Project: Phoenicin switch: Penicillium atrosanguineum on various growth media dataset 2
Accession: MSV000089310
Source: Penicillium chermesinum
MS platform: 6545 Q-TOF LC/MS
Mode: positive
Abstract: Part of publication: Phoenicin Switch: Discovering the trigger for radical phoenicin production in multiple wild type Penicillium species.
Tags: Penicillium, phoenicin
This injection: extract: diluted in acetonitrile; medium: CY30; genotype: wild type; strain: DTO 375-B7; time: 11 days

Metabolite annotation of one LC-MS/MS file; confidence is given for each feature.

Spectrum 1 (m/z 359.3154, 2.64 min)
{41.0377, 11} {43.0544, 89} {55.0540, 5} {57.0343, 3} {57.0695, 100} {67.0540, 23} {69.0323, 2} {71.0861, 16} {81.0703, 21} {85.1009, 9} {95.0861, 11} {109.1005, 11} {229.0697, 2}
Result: C21H43O4+; most likely C21H42O4 as [M+H]+. No structure assigned. Likely class: Glycerolipids. Estimated probability 0.99.
Peak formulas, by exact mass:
  m/z 109.1005 C8H13+
  m/z 95.0861 C7H11+
  m/z 85.1009 C6H13+
  m/z 81.0703 C6H9+
  m/z 71.0861 C5H11+
  m/z 67.0540 C5H7+
  m/z 57.0695 C4H9+
  m/z 55.0540 C4H7+
  m/z 43.0544 C3H7+
  m/z 41.0377 C3H5+

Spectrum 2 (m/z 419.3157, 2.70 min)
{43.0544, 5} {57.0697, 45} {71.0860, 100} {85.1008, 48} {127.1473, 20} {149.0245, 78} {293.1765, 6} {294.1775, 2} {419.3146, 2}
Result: Neutral formula C26H42O4 ([M+H]+); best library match Bis(3,5,5-trimethylhexyl) phthalate, SMILES O=C(OCCC(C)CC(C)(C)C)c1ccccc1C(=O)OCCC(C)CC(C)(C)C. The isomer Diisononyl phthalate (CC(C)CCCCCCOC(=O)c1ccccc1C(=O)OCCCCCCC(C)C) fits about as well.
Peak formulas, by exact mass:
  m/z 419.3146 C26H43O4+ precursor
  m/z 149.0245 C8H5O3+
  m/z 127.1473 C9H19+
  m/z 85.1008 C6H13+
  m/z 71.0860 C5H11+
  m/z 57.0697 C4H9+
  m/z 43.0544 C3H7+

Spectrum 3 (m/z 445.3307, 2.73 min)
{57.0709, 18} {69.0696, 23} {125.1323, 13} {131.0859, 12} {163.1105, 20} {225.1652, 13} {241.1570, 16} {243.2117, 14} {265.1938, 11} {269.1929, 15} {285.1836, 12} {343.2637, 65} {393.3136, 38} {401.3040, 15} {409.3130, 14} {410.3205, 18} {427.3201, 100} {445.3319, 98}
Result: Ion formula C28H45O4+; adduct and structure open. Estimated probability 0.90.
Peak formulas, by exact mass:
  m/z 445.3319 C28H45O4+ precursor
  m/z 427.3201 C28H43O3+ loss of H2O
  m/z 409.3130 C28H41O2+ loss of 2 H2O
  m/z 401.3040 C26H41O3+ loss of C2H4O
  m/z 343.2637 C23H35O2+
  m/z 285.1836 C19H25O2+
  m/z 243.2117 C18H27+
  m/z 241.1570 C17H21O+
  m/z 225.1652 C17H21+
  m/z 163.1105 C11H15O+
  m/z 131.0859 C10H11+
  m/z 125.1323 C9H17+
  m/z 69.0696 C5H9+
  m/z 57.0709 C4H9+

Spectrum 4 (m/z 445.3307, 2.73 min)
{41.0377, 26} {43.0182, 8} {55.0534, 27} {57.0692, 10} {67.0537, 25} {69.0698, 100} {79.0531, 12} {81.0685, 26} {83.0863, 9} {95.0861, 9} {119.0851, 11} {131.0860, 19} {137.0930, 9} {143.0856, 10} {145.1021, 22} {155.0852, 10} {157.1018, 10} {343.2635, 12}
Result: Best ion formula, uncertain: C28H45O4+. Estimated probability 0.84.
Peak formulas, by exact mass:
  m/z 343.2635 C23H35O2+
  m/z 157.1018 C12H13+
  m/z 155.0852 C12H11+
  m/z 145.1021 C11H13+
  m/z 143.0856 C11H11+
  m/z 131.0860 C10H11+
  m/z 119.0851 C9H11+
  m/z 95.0861 C7H11+
  m/z 83.0863 C6H11+
  m/z 81.0685 C6H9+
  m/z 79.0531 C6H7+
  m/z 69.0698 C5H9+
  m/z 67.0537 C5H7+
  m/z 57.0692 C4H9+
  m/z 55.0534 C4H7+
  m/z 43.0182 C2H3O+
  m/z 41.0377 C3H5+

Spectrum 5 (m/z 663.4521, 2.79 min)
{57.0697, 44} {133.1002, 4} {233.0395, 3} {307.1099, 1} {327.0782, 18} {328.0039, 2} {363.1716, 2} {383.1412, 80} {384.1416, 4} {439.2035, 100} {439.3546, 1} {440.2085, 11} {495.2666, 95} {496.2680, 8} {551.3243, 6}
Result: No annotation.

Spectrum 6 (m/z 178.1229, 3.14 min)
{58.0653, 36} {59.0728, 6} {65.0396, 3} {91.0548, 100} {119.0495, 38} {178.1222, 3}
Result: C11H16NO+; most likely C11H15NO as [M+H]+. No structure assigned. Estimated probability 0.96.
Peak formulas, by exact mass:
  m/z 178.1222 C11H16NO+ precursor
  m/z 119.0495 C8H7O+ loss of C3H9N
  m/z 91.0548 C7H7+ loss of C4H9NO
  m/z 58.0653 C3H8N+
Chance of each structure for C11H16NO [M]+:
  [(E)-2-(4-hydroxyphenyl)ethenyl]-trimethylazanium, C[N+](C)(C)C=Cc1ccc(O)cc1, p=12%
  trimethyl(phenacyl)azanium, C[N+](C)(C)CC(=O)c1ccccc1, p=4%
  something else, p=84%

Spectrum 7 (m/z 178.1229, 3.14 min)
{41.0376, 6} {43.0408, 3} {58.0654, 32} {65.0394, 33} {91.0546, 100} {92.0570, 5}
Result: C11H16NO+; most likely C11H15NO as [M+H]+. No structure assigned. Estimated probability 0.96.
Peak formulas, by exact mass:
  m/z 91.0546 C7H7+ loss of C4H9NO
  m/z 65.0394 C5H5+
  m/z 58.0654 C3H8N+
  m/z 41.0376 C3H5+
Chance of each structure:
  acetyl-benzyl-dimethylazanium, CC(=O)[N+](C)(C)Cc1ccccc1 as [M]+, p=11%
  N-benzylbutanamide, CCCC(=O)NCc1ccccc1 as [M+H]+, p=6%
  4-benzylmorpholine, c1ccc(CN2CCOCC2)cc1 as [M+H]+, p=6%
  something else, p=77%
